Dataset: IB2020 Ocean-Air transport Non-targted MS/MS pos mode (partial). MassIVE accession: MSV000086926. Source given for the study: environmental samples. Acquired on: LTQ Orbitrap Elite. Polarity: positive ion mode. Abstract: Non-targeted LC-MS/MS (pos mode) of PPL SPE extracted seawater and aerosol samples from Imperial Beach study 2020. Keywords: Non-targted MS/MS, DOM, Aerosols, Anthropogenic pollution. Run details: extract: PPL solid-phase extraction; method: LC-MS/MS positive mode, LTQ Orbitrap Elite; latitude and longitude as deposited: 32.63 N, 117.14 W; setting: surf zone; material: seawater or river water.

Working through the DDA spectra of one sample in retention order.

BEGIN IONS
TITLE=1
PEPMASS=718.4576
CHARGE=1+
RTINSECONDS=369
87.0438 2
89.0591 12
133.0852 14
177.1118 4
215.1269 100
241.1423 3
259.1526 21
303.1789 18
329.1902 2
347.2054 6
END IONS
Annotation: Ion C33H68NO15+, likely [M+NH4]+ of C33H64O15; structure open.
Assigned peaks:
  347.2054 C17H31O7+
  303.1789 C15H27O6+
  259.1526 C13H23O5+
  215.1269 C11H19O4+
  177.1118 C8H17O4+
  89.0591 C4H9O2+

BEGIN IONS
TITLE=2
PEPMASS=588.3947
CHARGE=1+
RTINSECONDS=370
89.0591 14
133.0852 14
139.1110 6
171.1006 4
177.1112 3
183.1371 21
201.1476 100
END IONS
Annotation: Ion C27H58NO12+, likely [M+NH4]+ of C27H54O12; structure open. Likely class: Fatty Acyls.
Assigned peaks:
  201.1476 C11H21O3+
  183.1371 C11H19O2+
  171.1006 C9H15O3+
  139.1110 C9H15O+
  89.0591 C4H9O2+
Ranked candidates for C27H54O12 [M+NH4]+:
  0.18 O=C(CCCCCCCCO)OCCOCCOCCOCCOCCOCCOCCOCCOCCO (in silico)
  0.82 not listed

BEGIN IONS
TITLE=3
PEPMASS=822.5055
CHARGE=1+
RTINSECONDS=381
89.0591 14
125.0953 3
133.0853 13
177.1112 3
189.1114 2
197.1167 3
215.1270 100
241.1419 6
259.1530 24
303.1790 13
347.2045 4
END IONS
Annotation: Ion C37H76NO18+, likely [M+NH4]+ of C37H72O18; structure open.
Assigned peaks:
  303.1790 C15H27O6+
  259.1530 C13H23O5+
  241.1419 C13H21O4+
  215.1270 C11H19O4+
  89.0591 C4H9O2+
Ranked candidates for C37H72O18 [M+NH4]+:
  0.17 O=C(O)CCCCCCCC(=O)OCCOCCOCCOCCOCCOCCOCCOCCOCCOCCOCCOCCOCCOCCO (in silico)
  0.83 not listed

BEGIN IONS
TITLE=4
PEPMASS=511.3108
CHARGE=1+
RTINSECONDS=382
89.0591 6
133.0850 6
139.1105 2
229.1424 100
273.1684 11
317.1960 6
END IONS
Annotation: Ion C24H47O11+, likely [M+H]+ of C24H46O11; structure open.
Assigned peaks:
  273.1684 C14H25O5+
  229.1424 C12H21O4+
  89.0591 C4H9O2+

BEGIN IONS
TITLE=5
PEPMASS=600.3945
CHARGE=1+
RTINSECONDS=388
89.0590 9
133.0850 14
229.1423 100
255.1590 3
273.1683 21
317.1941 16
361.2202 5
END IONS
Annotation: Ion C28H58NO12+, likely [M+NH4]+ of C28H54O12; structure open. Likely class: Fatty Acyls.
Assigned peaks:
  317.1941 C16H29O6+
  273.1683 C14H25O5+
  229.1423 C12H21O4+
  89.0590 C4H9O2+

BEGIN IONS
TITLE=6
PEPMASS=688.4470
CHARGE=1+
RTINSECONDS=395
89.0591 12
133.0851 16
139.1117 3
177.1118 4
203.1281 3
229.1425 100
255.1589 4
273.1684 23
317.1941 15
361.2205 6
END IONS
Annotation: Ion C32H66NO14+, likely [M+NH4]+ of C32H62O14; structure open. Likely class: Fatty Acyls.
Assigned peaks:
  361.2205 C18H33O7+
  317.1941 C16H29O6+
  273.1684 C14H25O5+
  229.1425 C12H21O4+
  89.0591 C4H9O2+

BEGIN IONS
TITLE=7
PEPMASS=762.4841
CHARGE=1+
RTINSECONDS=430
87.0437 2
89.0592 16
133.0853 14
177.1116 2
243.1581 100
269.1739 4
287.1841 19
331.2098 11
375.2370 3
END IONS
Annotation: Ion C35H72NO16+, likely [M+NH4]+ of C35H68O16; structure open.
Assigned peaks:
  331.2098 C17H31O6+
  287.1841 C15H27O5+
  269.1739 C15H25O4+
  243.1581 C13H23O4+
  89.0592 C4H9O2+
Ranked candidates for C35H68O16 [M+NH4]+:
  0.19 O=C(O)CCCCCCCCCC(=O)OCCOCCOCCOCCOCCOCCOCCOCCOCCOCCOCCOCCO (in silico)
  0.81 not listed

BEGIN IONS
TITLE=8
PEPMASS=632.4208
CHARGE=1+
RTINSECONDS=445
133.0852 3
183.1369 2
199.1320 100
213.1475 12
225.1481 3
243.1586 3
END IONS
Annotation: Ion C29H62NO13+, likely [M+NH4]+ of C29H58O13; structure open.
Assigned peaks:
  213.1475 C12H21O3+
  199.1320 C11H19O3+

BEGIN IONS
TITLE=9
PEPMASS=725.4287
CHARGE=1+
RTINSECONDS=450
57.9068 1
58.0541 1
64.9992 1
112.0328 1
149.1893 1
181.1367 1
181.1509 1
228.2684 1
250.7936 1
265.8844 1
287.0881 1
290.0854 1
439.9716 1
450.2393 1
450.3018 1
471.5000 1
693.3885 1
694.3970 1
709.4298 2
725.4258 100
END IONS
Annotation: Not annotated.

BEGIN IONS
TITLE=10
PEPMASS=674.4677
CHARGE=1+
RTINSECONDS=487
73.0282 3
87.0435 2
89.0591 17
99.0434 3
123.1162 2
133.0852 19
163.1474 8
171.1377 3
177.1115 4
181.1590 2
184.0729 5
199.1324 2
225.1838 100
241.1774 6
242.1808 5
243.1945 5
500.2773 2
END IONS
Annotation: Ion C32H68NO13+, likely [M+NH4]+ of C32H64O13; structure open.
Assigned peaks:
  243.1945 C14H27O3+
  225.1838 C14H25O2+
  177.1115 C8H17O4+
  163.1474 C12H19+
  89.0591 C4H9O2+
Ranked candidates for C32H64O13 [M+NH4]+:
  0.12 O=C(CCCCCCCCCCCO)OCCOCCOCCOCCOCCOCCOCCOCCOCCOCCO (in silico)
  0.03 O=C(O)CCCCCCCCCCCOCCOCCOCCOCCOCCOCCOCCOCCOCCOCCO (in silico)
  0.85 not listed

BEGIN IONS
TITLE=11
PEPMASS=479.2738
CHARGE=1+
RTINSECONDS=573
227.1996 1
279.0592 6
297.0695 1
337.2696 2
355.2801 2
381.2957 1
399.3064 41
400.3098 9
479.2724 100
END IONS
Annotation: Ion C21H45NaO8P+, likely [M+Na]+ of C21H45O8P; structure open.
Assigned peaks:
  479.2724 C21H45NaO8P+ (precursor)
  399.3064 C21H44NaO5+ (loss of HPO3)
  279.0592 C8H17NaO7P+
Ranked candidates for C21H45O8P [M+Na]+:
  0.45 CCCCCCCCCCCCCOCCOCCOCCOCCOP(=O)(O)O
  0.06 CC(C)CCCCCCCCCCOCCOCCOCCOCCOP(=O)(O)O (in silico)
  0.49 not listed

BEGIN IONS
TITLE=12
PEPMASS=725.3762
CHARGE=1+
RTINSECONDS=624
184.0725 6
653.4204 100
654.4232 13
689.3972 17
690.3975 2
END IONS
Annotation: Not annotated.

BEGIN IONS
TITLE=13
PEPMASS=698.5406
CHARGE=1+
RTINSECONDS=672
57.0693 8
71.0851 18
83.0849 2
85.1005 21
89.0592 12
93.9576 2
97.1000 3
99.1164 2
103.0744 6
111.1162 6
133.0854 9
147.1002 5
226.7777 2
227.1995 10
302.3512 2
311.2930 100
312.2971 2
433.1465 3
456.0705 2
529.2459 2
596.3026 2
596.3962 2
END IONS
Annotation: Ion C36H76NO11+, likely [M+NH4]+ of C36H72O11; structure open.
Assigned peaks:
  311.2930 C20H39O2+
  227.1995 C14H27O2+
  147.1002 C7H15O3+
  111.1162 C8H15+
  103.0744 C5H11O2+
  89.0592 C4H9O2+
  85.1005 C6H13+
  71.0851 C5H11+
  57.0693 C4H9+
Ranked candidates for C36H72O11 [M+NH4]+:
  0.40 CCCCCCCCCCCCCCCCCC(=O)OCCOCCOCCOCCOCCOCCOCCOCCOCCO
  0.60 not listed

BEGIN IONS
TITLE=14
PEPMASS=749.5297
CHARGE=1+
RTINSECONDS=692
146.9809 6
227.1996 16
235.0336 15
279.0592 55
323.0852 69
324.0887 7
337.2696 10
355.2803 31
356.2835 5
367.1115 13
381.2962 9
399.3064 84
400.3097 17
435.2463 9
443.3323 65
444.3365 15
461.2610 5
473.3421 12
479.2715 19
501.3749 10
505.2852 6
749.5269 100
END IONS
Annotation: Not annotated.

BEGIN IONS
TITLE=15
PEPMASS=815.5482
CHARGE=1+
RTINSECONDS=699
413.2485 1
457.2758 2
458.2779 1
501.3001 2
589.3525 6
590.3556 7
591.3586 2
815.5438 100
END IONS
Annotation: Unassigned.

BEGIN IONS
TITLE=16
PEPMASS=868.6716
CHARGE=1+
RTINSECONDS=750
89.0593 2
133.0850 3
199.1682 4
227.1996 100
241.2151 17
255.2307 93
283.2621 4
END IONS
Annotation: Ion C46H94NO13+, likely [M+NH4]+ of C46H90O13; structure open.
Assigned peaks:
  283.2621 C18H35O2+
  255.2307 C16H31O2+
  241.2151 C15H29O2+
  227.1996 C14H27O2+
  199.1682 C12H23O2+
Ranked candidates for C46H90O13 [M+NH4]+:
  0.22 CCCCCCCCCCCCCC(=O)OCCOCCOCCOCCOCCOCCOCCOCCOCCOCCOC(=O)CCCCCCCCCCC (in silico)
  0.78 not listed
